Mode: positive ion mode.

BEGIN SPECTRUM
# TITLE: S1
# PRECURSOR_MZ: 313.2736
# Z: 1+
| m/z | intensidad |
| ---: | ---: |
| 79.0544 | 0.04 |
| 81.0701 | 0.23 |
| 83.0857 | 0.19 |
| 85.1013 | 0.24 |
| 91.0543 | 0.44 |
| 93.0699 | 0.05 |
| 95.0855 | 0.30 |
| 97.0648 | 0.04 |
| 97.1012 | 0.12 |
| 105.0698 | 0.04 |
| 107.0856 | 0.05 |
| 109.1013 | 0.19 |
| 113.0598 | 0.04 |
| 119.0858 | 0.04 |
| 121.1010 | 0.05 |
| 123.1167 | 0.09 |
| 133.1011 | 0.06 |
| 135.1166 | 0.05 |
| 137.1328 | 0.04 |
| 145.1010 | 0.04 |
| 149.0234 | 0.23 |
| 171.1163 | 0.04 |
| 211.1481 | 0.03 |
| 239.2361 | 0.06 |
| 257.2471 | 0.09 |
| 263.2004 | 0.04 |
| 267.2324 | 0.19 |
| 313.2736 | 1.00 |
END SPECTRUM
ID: The ion is C19H37O3+. (p = 1.00). It comes off at 10.6 min.
Peak assignments: 313.2736 C19H37O3+ precursor; 267.2324 C17H31O2+ (loss of C2H6O); 257.2471 C16H33O2+ (loss of C3H4O); 239.2361 C16H31O+ (loss of C3H6O2); 145.1010 C11H13+; 137.1328 C10H17+; 135.1166 C10H15+; 133.1011 C10H13+; 123.1167 C9H15+; 121.1010 C9H13+; 119.0858 C9H11+; 113.0598 C6H9O2+; 109.1013 C8H13+; 107.0856 C8H11+; 105.0698 C8H9+; 97.1012 C7H13+; 97.0648 C6H9O+; 95.0855 C7H11+; 93.0699 C7H9+; 91.0543 C7H7+; 85.1013 C6H13+; 83.0857 C6H11+; 81.0701 C6H9+; 79.0544 C6H7+

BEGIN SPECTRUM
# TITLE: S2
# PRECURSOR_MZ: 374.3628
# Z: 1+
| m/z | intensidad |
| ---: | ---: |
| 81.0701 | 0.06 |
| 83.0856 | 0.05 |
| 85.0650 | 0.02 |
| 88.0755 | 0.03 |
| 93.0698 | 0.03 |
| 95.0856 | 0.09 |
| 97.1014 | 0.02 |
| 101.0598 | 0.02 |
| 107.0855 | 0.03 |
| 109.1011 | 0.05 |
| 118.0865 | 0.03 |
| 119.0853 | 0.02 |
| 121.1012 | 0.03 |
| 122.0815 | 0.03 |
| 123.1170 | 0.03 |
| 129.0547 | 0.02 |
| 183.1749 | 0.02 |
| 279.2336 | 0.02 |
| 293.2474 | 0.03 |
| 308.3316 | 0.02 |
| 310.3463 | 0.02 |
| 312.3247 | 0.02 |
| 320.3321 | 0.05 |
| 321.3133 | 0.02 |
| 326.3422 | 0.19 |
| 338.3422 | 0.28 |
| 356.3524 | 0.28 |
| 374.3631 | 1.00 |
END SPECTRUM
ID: C22H48NO3+; most likely C22H47NO3 as [M+H]+. No structure assigned. (p = 0.95). It comes off at 10.8 min.
Peak assignments: 374.3631 C22H48NO3+ precursor; 356.3524 C22H46NO2+ (loss of H2O); 338.3422 C22H44NO+ (loss of 2 H2O); 326.3422 C21H44NO+ (loss of CH4O2); 320.3321 C22H42N+ (loss of 3 H2O); 310.3463 C21H44N+ (loss of CH2O2 + H2O); 308.3316 C21H42N+ (loss of CH6O3); 183.1749 C12H23O+; 123.1170 C9H15+; 122.0815 C4H12NO3+; 121.1012 C9H13+; 119.0853 C9H11+; 118.0865 C5H12NO2+; 109.1011 C8H13+; 107.0855 C8H11+; 101.0598 C5H9O2+; 97.1014 C7H13+; 95.0856 C7H11+; 93.0698 C7H9+; 88.0755 C4H10NO+; 85.0650 C5H9O+; 83.0856 C6H11+; 81.0701 C6H9+

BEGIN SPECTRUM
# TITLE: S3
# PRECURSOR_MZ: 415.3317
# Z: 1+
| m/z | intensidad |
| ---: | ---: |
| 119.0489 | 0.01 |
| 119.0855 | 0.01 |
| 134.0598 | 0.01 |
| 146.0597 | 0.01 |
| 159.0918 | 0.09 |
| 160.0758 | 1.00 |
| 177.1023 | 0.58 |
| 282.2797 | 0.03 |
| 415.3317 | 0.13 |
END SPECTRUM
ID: C26H43N2O2+; most likely C26H42N2O2 as [M+H]+. No structure assigned. (p = 0.93). It comes off at 11.3 min.
Peak assignments: 415.3317 C26H43N2O2+ precursor; 177.1023 C10H13N2O+; 160.0758 C10H10NO+; 159.0918 C10H11N2+
Structure candidates for C26H42N2O2 [M+H]+, most likely first: C16 0 N-Acyl Serotonin, CCCCCCCCCCCCCCCC(=O)NCCc1c[nH]c2ccc(O)cc12 9%; CCCCCCCCCCCCCCCC(=O)NCCN1Cc2ccccc2C1=O (in silico) 6%; not listed 85%

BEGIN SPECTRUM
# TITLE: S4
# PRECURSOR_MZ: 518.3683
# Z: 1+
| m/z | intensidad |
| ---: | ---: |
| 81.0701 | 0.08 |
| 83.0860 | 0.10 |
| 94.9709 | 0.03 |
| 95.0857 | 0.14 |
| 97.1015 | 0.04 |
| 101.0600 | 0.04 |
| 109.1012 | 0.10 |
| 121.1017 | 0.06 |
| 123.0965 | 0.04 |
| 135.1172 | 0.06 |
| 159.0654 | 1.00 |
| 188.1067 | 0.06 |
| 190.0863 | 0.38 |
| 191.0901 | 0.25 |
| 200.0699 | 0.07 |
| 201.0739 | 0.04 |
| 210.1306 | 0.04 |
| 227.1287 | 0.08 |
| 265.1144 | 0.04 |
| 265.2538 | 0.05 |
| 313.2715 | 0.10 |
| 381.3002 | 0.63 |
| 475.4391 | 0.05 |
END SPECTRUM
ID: The ion is C27H52NO8+. (p = 1.00). It comes off at 11.4 min.
Peak assignments: 381.3002 C23H41O4+; 227.1287 C12H19O4+; 200.0699 C12H10NO2+; 190.0863 C11H12NO2+; 188.1067 C12H14NO+; 159.0654 C7H11O4+; 135.1172 C10H15+; 121.1017 C9H13+; 109.1012 C8H13+; 101.0600 C5H9O2+; 97.1015 C7H13+; 95.0857 C7H11+; 83.0860 C6H11+; 81.0701 C6H9+

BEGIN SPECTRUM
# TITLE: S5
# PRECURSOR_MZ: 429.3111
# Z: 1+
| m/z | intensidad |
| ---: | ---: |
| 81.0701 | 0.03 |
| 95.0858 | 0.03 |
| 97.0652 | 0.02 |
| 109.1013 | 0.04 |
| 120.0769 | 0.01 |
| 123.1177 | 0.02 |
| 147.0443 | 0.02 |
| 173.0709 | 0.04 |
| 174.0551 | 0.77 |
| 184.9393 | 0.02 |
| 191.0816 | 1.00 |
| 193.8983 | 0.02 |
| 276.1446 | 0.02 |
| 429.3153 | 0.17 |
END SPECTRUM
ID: C26H41N2O3+; most likely C26H40N2O3 as [M+H]+. No structure assigned. Class: Isoindoles and derivatives. (p = 0.98). It comes off at 11.4 min.
Peak assignments: 429.3153 C26H41N2O3+ precursor; 191.0816 C10H11N2O2+; 174.0551 C10H8NO2+
Structure candidates for C26H40N2O3 [M+H]+, most likely first: CCCCCCCCCCCCCCCC(=O)NCCN1C(=O)c2ccccc2C1=O (in silico) 13%; not listed 87%

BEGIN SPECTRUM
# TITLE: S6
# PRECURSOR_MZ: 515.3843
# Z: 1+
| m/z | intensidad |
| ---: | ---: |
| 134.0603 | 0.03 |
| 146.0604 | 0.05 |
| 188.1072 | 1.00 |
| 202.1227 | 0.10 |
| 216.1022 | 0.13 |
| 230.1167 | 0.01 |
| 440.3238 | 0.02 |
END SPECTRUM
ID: Best ion formula, uncertain: C31H51N2O4+. (p = 0.55). It comes off at 11.8 min.
Peak assignments: 216.1022 C13H14NO2+; 202.1227 C13H16NO+; 188.1072 C12H14NO+; 146.0604 C9H8NO+

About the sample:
Source given for the study: environmental samples
MS platform: Q Exactive
Preparation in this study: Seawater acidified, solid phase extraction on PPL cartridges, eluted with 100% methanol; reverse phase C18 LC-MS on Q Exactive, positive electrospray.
Extract: solid phase extraction (PPL), methanol
Method: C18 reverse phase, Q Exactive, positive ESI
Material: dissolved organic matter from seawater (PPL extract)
Data set: Lab ETNP 2017 and 2018
Keywords: DOM, marine metabolomes
